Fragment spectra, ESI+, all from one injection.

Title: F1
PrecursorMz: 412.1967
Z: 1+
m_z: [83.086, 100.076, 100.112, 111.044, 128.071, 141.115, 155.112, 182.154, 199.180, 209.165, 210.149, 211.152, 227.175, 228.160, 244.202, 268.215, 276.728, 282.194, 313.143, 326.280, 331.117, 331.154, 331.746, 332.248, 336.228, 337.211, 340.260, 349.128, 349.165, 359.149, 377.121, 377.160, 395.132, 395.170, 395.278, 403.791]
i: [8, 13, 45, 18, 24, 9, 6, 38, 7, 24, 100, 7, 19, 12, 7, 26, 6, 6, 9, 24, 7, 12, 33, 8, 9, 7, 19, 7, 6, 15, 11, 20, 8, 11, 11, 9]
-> Ion formula C20H30NO8+; adduct and structure open. Estimated probability 0.93. Retention 5.0 min.
Annotated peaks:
83.086 C6H11+
111.044 C6H7O2+
182.154 C11H20NO+
210.149 C12H20NO2+
228.160 C12H22NO3+
313.143 C19H21O4+ (loss of CH9NO4)
331.117 C18H19O6+ (loss of C2H11NO2)
331.154 C19H23O5+ (loss of CH7NO3)
349.128 C18H21O7+ (loss of C2H9NO)
349.165 C19H25O6+ (loss of CH5NO2)
359.149 C20H23O6+ (loss of 2 H2O + NH3)
377.160 C20H25O7+ (loss of H2O + NH3)
395.170 C20H27O8+ (loss of NH3)

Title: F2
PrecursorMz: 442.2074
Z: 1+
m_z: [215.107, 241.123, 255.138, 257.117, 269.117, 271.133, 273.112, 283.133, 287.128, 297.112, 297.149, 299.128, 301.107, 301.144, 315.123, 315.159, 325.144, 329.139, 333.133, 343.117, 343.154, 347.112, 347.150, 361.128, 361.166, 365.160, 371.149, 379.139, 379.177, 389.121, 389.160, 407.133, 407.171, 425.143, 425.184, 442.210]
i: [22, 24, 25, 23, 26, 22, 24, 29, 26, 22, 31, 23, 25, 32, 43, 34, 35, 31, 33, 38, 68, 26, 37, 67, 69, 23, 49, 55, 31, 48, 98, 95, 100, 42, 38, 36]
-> Likely formula C21H28O9 ([M+NH4]+, ion C21H32NO9+). Estimated probability 0.92. Retention 5.0 min.
Annotated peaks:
215.107 C14H15O2+
241.123 C16H17O2+
283.133 C18H19O3+
297.112 C18H17O4+
297.149 C19H21O3+
299.128 C18H19O4+
301.144 C18H21O4+
315.123 C18H19O5+
315.159 C19H23O4+
325.144 C20H21O4+
329.139 C19H21O5+
333.133 C18H21O6+
343.117 C19H19O6+ (loss of C2H13NO3)
343.154 C20H23O5+ (loss of CH9NO4)
347.112 C18H19O7+ (loss of C3H13NO2)
347.150 C19H23O6+ (loss of C2H9NO3)
361.128 C19H21O7+ (loss of C2H11NO2)
361.166 C20H25O6+ (loss of CH7NO3)
365.160 C19H25O7+ (loss of C2H7NO2)
371.149 C21H23O6+ (loss of H9NO3)
379.139 C19H23O8+ (loss of C2H9NO)
389.160 C21H25O7+ (loss of 2 H2O + NH3)
407.171 C21H27O8+ (loss of H2O + NH3)
442.210 C21H32NO9+ precursor

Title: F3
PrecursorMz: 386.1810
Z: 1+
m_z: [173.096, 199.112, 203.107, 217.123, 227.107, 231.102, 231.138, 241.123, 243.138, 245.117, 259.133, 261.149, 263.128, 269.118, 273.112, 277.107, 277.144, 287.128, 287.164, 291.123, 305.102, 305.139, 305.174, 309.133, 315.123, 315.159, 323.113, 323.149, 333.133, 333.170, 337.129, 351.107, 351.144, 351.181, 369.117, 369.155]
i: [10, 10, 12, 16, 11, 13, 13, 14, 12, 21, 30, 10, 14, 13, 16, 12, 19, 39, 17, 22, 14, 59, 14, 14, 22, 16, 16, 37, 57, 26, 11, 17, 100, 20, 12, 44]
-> Likely formula C18H24O8 ([M+NH4]+, ion C18H28NO8+). Estimated probability 0.99. Retention 5.0 min.
Annotated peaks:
173.096 C12H13O+
199.112 C14H15O+
203.107 C13H15O2+
217.123 C14H17O2+
227.107 C15H15O2+
231.138 C15H19O2+
241.123 C16H17O2+
243.138 C16H19O2+
245.117 C15H17O3+
259.133 C16H19O3+
261.149 C16H21O3+
263.128 C15H19O4+
269.118 C17H17O3+
273.112 C16H17O4+
277.107 C15H17O5+
277.144 C16H21O4+
287.128 C17H19O4+ (loss of CH9NO4)
291.123 C16H19O5+ (loss of C2H9NO3)
305.102 C16H17O6+ (loss of C2H11NO2)
305.139 C17H21O5+ (loss of CH7NO3)
309.133 C16H21O6+ (loss of C2H7NO2)
315.123 C18H19O5+ (loss of H9NO3)
323.113 C16H19O7+ (loss of C2H9NO)
323.149 C17H23O6+ (loss of CH5NO2)
333.133 C18H21O6+ (loss of 2 H2O + NH3)
337.129 C17H21O7+ (loss of CH7NO)
351.144 C18H23O7+ (loss of H2O + NH3)
369.155 C18H25O8+ (loss of NH3)

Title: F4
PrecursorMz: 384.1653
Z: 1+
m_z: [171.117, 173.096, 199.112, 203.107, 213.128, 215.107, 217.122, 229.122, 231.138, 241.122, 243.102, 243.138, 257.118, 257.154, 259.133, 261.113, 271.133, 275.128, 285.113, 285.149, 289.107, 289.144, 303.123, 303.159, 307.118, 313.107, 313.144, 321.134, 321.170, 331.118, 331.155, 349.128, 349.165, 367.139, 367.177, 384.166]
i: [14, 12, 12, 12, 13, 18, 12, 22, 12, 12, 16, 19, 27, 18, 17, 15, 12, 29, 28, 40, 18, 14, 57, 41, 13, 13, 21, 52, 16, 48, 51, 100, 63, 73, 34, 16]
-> Likely formula C18H22O8 ([M+NH4]+, ion C18H26NO8+). Estimated probability 0.98. Retention 5.1 min.
Annotated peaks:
171.117 C13H15+
173.096 C12H13O+
199.112 C14H15O+
203.107 C13H15O2+
213.128 C15H17O+
215.107 C14H15O2+
217.122 C14H17O2+
229.122 C15H17O2+
231.138 C15H19O2+
241.122 C16H17O2+
243.102 C15H15O3+
243.138 C16H19O2+
257.118 C16H17O3+
257.154 C17H21O2+
259.133 C16H19O3+
261.113 C15H17O4+
271.133 C17H19O3+
275.128 C16H19O4+
285.113 C17H17O4+ (loss of CH9NO4)
289.107 C16H17O5+ (loss of C2H9NO3)
289.144 C17H21O4+ (loss of CH5NO4)
303.123 C17H19O5+ (loss of CH7NO3)
307.118 C16H19O6+ (loss of C2H7NO2)
313.107 C18H17O5+ (loss of H9NO3)
321.134 C17H21O6+ (loss of CH5NO2)
331.118 C18H19O6+ (loss of 2 H2O + NH3)
349.128 C18H21O7+ (loss of H2O + NH3)
367.139 C18H23O8+ (loss of NH3)
384.166 C18H26NO8+ precursor

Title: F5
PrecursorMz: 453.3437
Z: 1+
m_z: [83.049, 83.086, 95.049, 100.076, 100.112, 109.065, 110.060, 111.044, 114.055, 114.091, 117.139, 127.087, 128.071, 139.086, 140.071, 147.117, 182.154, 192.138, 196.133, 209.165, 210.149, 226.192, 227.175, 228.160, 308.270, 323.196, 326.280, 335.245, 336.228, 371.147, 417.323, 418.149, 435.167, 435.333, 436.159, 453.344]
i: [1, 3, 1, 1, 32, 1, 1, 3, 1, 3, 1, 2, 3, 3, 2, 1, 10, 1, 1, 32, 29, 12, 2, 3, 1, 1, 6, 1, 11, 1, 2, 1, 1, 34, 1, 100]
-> Ion formula C24H45N4O4+; adduct and structure open. Estimated probability 1.00. Retention 5.1 min.
Annotated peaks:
83.086 C6H11+
100.112 C6H14N+
111.044 C6H7O2+
114.091 C6H12NO+
127.087 C6H11N2O+
128.071 C6H10NO2+
139.086 C7H11N2O+
140.071 C7H10NO2+
182.154 C11H20NO+
196.133 C11H18NO2+
209.165 C12H21N2O+
210.149 C12H20NO2+
226.192 C12H24N3O+
227.175 C12H23N2O2+
228.160 C12H22NO3+
326.280 C18H36N3O2+
335.245 C18H31N4O2+
336.228 C18H30N3O3+
417.323 C24H41N4O2+ (loss of 2 H2O)
435.333 C24H43N4O3+ (loss of H2O)
453.344 C24H45N4O4+ precursor

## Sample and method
Source given for the study: environmental samples
Acquired on: Q Exactive
Study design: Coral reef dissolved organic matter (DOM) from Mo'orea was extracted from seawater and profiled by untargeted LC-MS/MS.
Method: Q Exactive LC-MS/MS, PPL extract
Setting: coral reef, Mo'orea
Material: seawater DOM (PPL extract)
Data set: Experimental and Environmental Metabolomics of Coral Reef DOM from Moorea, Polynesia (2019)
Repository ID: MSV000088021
